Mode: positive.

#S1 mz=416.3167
m/z 76.0397/29 C2H6NO2+; 85.0642/5 C5H9O+; 95.0854/5 C7H11+; 119.0850/5 C9H11+; 121.1016/8 C9H13+; 123.1171/3 C9H15+; 133.1019/4 C10H13+; 135.1176/5 C10H15+; 145.1019/5 C11H13+; 147.1174/6 C11H15+; 149.1350/3; 161.1331/5 C12H17+; 187.1469/3; 201.1613/4; 213.1641/5 C16H21+; 215.1814/4; 227.1821/3; 323.2744/22 C24H35+; 324.2780/4; 341.2854/22 C24H37O+; 342.2901/7; 416.3173/100 C26H42NO3+ precursor
Annotation: Ion formula C26H42NO3+; adduct and structure open. Likely class: Steroids and steroid derivatives. RT 5.4 min.

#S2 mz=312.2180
m/z 82.0731/2; 85.0289/32 C4H5O2+; 109.0667/3; 133.1059/3; 141.0928/2; 144.1062/5; 146.0641/2; 151.1210/3; 152.1159/3; 156.0089/2; 161.1332/2 C12H17+; 169.1236/2 C10H17O2+; 175.0343/2; 187.0561/2; 196.1117/2 C14H14N+; 225.1817/2; 251.8959/2; 253.1480/6; 256.8755/2; 267.1269/2; 283.7267/2; 312.2193/100 C17H30NO4+ precursor
Annotation: Ion formula C17H30NO4+; adduct and structure open. RT 3.9 min.

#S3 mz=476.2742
m/z 109.0985/2; 120.9658/8; 164.0120/5; 195.0025/9 C3H9NaO6P+; 198.0535/2; 265.2047/3; 313.2747/22 C19H37O3+; 314.2782/4; 337.2809/4; 353.2765/3; 415.2241/13 C19H37NaO6P+; 433.2322/79 C19H39NaO7P+; 434.2339/8; 435.2404/4; 458.2666/4 C21H42NNaO6P+; 476.2761/100 C21H44NNaO7P+ precursor
Annotation: Level 3: C21H44NO7P | [M+Na]+ | LPE 16:0 or isomer. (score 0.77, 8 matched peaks). RT 7.2 min.

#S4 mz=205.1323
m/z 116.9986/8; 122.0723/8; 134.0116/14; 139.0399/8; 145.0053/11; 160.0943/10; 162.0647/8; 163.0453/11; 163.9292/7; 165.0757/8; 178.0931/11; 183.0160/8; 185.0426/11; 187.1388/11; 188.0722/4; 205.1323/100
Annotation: No annotation. RT 4.7 min.

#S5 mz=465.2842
m/z 81.0700/12 C6H9+; 104.1080/7; 105.0727/8; 107.0858/20 C8H11+; 109.1010/15 C8H13+; 121.1017/11 C9H13+; 123.1173/13 C9H15+; 133.0998/8; 147.1174/15 C11H15+; 149.1339/24 C11H17+; 161.1286/11; 173.1342/8; 187.1406/8; 189.1681/11; 215.1791/22 C16H23+; 231.2112/9 C17H27+; 245.0821/34 C14H13O4+; 271.2428/100 C20H31+; 272.2478/27; 289.2538/23 C20H33O+; 411.3059/9; 448.2841/8
Annotation: Ion formula C26H41O7+; adduct and structure open. RT 5.9 min.

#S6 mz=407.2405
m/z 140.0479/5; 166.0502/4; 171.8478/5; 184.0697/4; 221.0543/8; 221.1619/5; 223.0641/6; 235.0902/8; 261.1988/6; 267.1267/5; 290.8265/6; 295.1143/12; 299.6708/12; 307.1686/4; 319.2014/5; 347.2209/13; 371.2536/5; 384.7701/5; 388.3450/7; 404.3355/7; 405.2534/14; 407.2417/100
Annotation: Not annotated. RT 8.3 min.

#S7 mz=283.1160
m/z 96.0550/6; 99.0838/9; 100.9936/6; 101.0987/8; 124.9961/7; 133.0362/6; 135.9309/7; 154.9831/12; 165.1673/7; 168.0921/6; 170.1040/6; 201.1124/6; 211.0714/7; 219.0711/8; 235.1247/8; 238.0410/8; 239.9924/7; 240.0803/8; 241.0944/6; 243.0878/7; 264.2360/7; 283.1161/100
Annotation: No annotation. RT 4.2 min.

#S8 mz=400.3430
m/z 85.0293/27 C4H5O2+; 86.0295/1; 125.0030/1; 131.9747/1; 144.1012/3; 163.0772/1; 165.0941/1; 181.0849/1; 193.0866/1; 239.2394/2; 289.1256/1; 321.0992/1; 341.2739/1; 361.1040/1; 369.2599/1; 372.2605/1; 381.9247/1; 390.2729/1; 398.3257/1; 400.3439/100 C23H46NO4+ precursor
Annotation: Ion formula C23H46NO4+; adduct and structure open. Likely class: Fatty Acyls. RT 7.6 min.

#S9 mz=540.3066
m/z 86.0971/6 C5H12N+; 104.1080/57 C5H14NO+; 125.0006/11; 146.9837/5 C4H4O4P+; 151.0760/7 C9H11O2+; 166.0659/3; 175.1106/3; 184.0735/100; 185.0788/5; 462.3196/6; 481.2322/31 C23H39NaO7P+; 482.2345/7; 498.4958/9; 507.4984/8; 524.3218/6; 537.2975/5; 538.2970/3; 540.3076/56 C26H48NNaO7P+ precursor
Annotation: Ion formula C26H48NNaO7P+; adduct and structure open. RT 6.6 min.

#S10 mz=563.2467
m/z 165.0949/3; 203.1070/5 C13H15O2+; 387.2155/100 C21H32NaO5+; 388.2185/13; 389.2199/4; 563.2494/59 C27H40NaO11+ precursor
Annotation: C27H40NaO11+; most likely C27H40O11 as [M+Na]+. No structure assigned. RT 5.0 min.

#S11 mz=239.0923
m/z 133.0635/2; 147.0810/4 C10H11O+; 165.0545/9 C9H9O3+; 175.0765/3 C11H11O2+; 178.0624/3; 179.0715/49 C10H11O3+; 180.0736/5; 193.0864/52 C11H13O3+; 194.0891/6; 221.0823/12 C12H13O4+; 222.0892/2; 239.0925/100 C12H15O5+ precursor
Annotation: Ion formula C12H15O5+; adduct and structure open. RT 2.7 min.

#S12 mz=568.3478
m/z 147.1194/8; 159.1184/8; 185.1321/6 C14H17+; 187.1502/6; 191.1476/6; 215.1786/8; 243.2153/7; 257.1889/7; 295.2440/6 C22H31+; 321.2592/9; 339.2675/26 C24H35O+; 340.2732/8; 356.2938/100; 357.3025/36 C21H41O4+; 374.3061/49 C24H40NO2+; 375.3065/14; 392.3160/68 C24H42NO3+; 393.3180/24; 532.3260/8 C30H46NO7+; 550.3483/15; 551.3398/8; 568.3417/8
Annotation: C30H50NO9+; most likely C30H49NO9 as [M+H]+. No structure assigned. Likely class: Steroids and steroid derivatives. RT 4.9 min.
Candidates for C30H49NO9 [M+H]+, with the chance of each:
- CC(CCC(N)=O)C1CCC2C3CCC4CC(OC5OC(C(=O)O)C(O)C(O)C5O)CCC4(C)C3CC(O)C12C (in silico) (12%)
- not listed (88%)

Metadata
Source: Homo sapiens
Instrument: maXis 4G
Preparation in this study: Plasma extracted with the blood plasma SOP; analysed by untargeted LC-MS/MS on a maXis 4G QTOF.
Clinical group: liver cirrhosis
Material: blood plasma
Data set: Nobel twin study blood plasma
